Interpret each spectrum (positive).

{"Id": 1, "Pepmass": 205.0966, "Z": "1+", "data": [[91.052, 48], [103.055, 35], [115.053, 203, "C9H7+ (loss of C2H6N2O2)"], [116.060, 46], [117.057, 108, "C8H7N+•"], [118.063, 1000], [119.069, 72], [130.064, 172, "C9H8N+ indolylmethyl (quinolinium)"], [131.066, 35], [132.080, 354, "C9H10N+ (loss of C2H3NO2)"], [133.080, 54], [142.064, 218, "C10H8N+ (loss of CH5NO2)"], [143.071, 383, "C10H9N+•"], [144.044, 26], [144.078, 332], [145.082, 42], [146.059, 760, "C9H8NO+ (loss of C2H5NO)"], [147.063, 69], [155.056, 22], [159.089, 91], [160.078, 26], [170.059, 212, "C11H8NO+ (loss of H2O + NH3)"], [171.064, 32], [188.070, 117, "C11H10NO2+ (loss of NH3)"], [189.071, 31]]}
Annotation: Neutral formula C11H12N2O2 ([M+H]+); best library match Tryptophan, SMILES NC(Cc1c[nH]c2ccccc12)C(=O)O. No standard was run, so an isomer is possible. Belongs to Organoheterocyclic compounds / Indoles and derivatives. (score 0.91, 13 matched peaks). It comes off at 48 s.

{"Id": 2, "Pepmass": 205.0961, "Z": "1+", "data": [[91.054, 92, "C7H7+"], [115.052, 245], [116.056, 56], [117.057, 153, "C8H7N+•"], [118.064, 1000, "C8H8N+ (loss of C3H5NO2)"], [119.068, 121], [130.064, 182, "C9H8N+ indolylmethyl (quinolinium)"], [131.069, 27], [132.080, 285, "C9H10N+ (loss of C2H3NO2)"], [133.082, 26], [142.065, 250, "C10H8N+ (loss of CH5NO2)"], [143.072, 581, "C10H9N+•"], [144.079, 402, "C10H10N+ (loss of CH3NO2)"], [145.083, 51], [146.059, 648, "C9H8NO+ (loss of C2H5NO)"], [147.063, 69], [155.059, 26], [159.092, 86], [160.077, 41], [170.059, 177, "C11H8NO+ (loss of H2O + NH3)"], [171.066, 20], [188.069, 110, "C11H10NO2+ (loss of NH3)"]]}
Annotation: C11H12N2O2, seen as [M+H]+. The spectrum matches Tryptophan, NC(Cc1c[nH]c2ccccc12)C(=O)O (MSI level 2). Class: Organoheterocyclic compounds > Indoles and derivatives. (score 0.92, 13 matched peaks). It comes off at 50 s.

{"Id": 3, "Pepmass": 205.0961, "Z": "1+", "data": [[91.053, 120, "C7H7+"], [103.052, 25], [115.053, 273, "C9H7+ (loss of C2H6N2O2)"], [116.058, 42], [117.056, 218, "C8H7N+•"], [118.064, 1000, "C8H8N+ (loss of C3H5NO2)"], [119.067, 104], [129.054, 32], [130.064, 224, "C9H8N+ indolylmethyl (quinolinium)"], [131.071, 39], [132.081, 282, "C9H10N+ (loss of C2H3NO2)"], [133.082, 41], [142.064, 172, "C10H8N+ (loss of CH5NO2)"], [143.071, 571], [144.079, 378], [145.079, 35], [146.059, 609, "C9H8NO+ (loss of C2H5NO)"], [147.064, 123], [155.060, 28], [156.060, 34], [156.076, 31], [157.083, 163], [159.091, 116, "C10H11N2+ tryptophan immonium"], [160.074, 42], [170.059, 164, "C11H8NO+ (loss of H2O + NH3)"], [171.063, 41], [185.078, 41], [188.068, 67]]}
Annotation: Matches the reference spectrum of Tryptophan. Formula C11H12N2O2, ion [M+H]+, structure NC(Cc1c[nH]c2ccccc12)C(=O)O. Regioisomers cannot be ruled out by MS2. Class: Organoheterocyclic compounds > Indoles and derivatives. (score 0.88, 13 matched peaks). It comes off at 56 s.

{"Id": 4, "Pepmass": 218.0801, "Z": "1+", "data": [[128.048, 274, "C9H6N+ (loss of C3H6O3)"], [130.062, 49], [146.058, 269, "C9H8NO+ (loss of C3H4O2)"], [147.066, 21], [154.064, 448, "C11H8N+ (loss of CH2O2 + H2O)"], [155.067, 53], [156.080, 1000, "C11H10N+ (loss of CH2O3)"], [157.082, 112], [158.060, 135, "C10H8NO+ (loss of C2H4O2)"], [159.066, 24], [182.059, 486, "C12H8NO+ (loss of 2 H2O)"], [183.062, 81], [200.071, 24]]}
Annotation: The ion is C12H12NO3+. It comes off at 66 s.

{"Id": 5, "Pepmass": 265.1175, "Z": "1+", "data": [[84.044, 423, "C4H6NO+"], [91.054, 637, "C7H7+ benzyl/tropylium"], [92.056, 55], [105.032, 35], [130.049, 1000, "C5H8NO3+"], [131.053, 55], [136.075, 313, "C8H10NO+"], [136.992, 34], [147.076, 64, "C5H11N2O3+"]]}
Annotation: Phenylacetylglutamine, C13H16N2O4, [M+H]+, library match (level 2). SMILES NC(=O)CCC(NC(=O)Cc1ccccc1)C(=O)O. Class: Organic acids and derivatives > Carboxylic acids and derivatives. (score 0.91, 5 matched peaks). It comes off at 90 s.

{"Id": 6, "Pepmass": 265.1170, "Z": "1+", "data": [[83.062, 41], [84.044, 349, "C4H6NO+"], [91.054, 592, "C7H7+ benzyl/tropylium"], [92.043, 24], [92.058, 28], [102.054, 26], [129.052, 24], [129.069, 27, "C10H9+"], [130.008, 20], [130.048, 1000, "C5H8NO3+"], [131.053, 48], [136.075, 153, "C8H10NO+"], [137.078, 22], [147.078, 63]]}
Annotation: Neutral formula C13H16N2O4 ([M+H]+); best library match Phenylacetylglutamine, SMILES NC(=O)CCC(NC(=O)Cc1ccccc1)C(=O)O. A positional isomer or stereoisomer could give the same spectrum. Class: Organic acids and derivatives / Carboxylic acids and derivatives. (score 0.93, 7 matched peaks). It comes off at 92 s.

{"Id": 7, "Pepmass": 220.0603, "Z": "1+", "data": [[84.082, 37], [89.036, 90], [91.038, 47], [91.050, 43], [92.048, 39], [107.047, 50], [116.049, 165, "C8H6N+"], [117.059, 86], [118.041, 75], [118.062, 235], [134.058, 40], [144.042, 50], [145.051, 52], [146.061, 355], [147.057, 43], [173.047, 126, "C10H7NO2+•"], [174.054, 1000, "C10H8NO2+ (loss of CH2O2)"], [175.058, 171], [177.043, 38], [192.065, 313, "C10H10NO3+ (loss of CO)"], [220.057, 40, "precursor"]]}
Annotation: Likely formula C11H9NO4 ([M+H]+, ion C11H10NO4+). It comes off at 152 s.
Ranked candidates for C11H9NO4 [M+H]+: 4-hydroxy-8-methoxyquinoline-2-carboxylic acid, COc1cccc2c(O)cc(C(=O)O)nc12, p=0.40; 2-(8-hydroxy-4-oxo-1H-quinolin-2-yl)acetic acid, O=C(O)Cc1cc(=O)c2cccc(O)c2[nH]1, p=0.04; something else, p=0.56

{"Id": 8, "Pepmass": 302.1117, "Z": "1+", "data": [[128.048, 462, "C9H6N+"], [129.051, 30], [146.059, 1000, "C9H8NO+"], [147.063, 50], [156.044, 49, "C10H6NO+"], [173.069, 120], [174.054, 172, "C10H8NO2+"], [175.055, 21], [285.086, 51, "C15H13N2O4+ (loss of NH3)"], [286.087, 31]]}
Annotation: Likely formula C15H15N3O4 ([M+H]+, ion C15H16N3O4+). It comes off at 201 s.
Ranked candidates for C15H15N3O4 [M+H]+: 5-amino-5-oxo-2-(quinoline-2-carbonylamino)pentanoic acid, NC(=O)CCC(NC(=O)c1ccc2ccccc2n1)C(=O)O (in silico), p=0.19; something else, p=0.81

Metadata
Organism: Homo sapiens
Instrument: maXis
Material: plasma
Dataset: S aureus infection biomarkers
MassIVE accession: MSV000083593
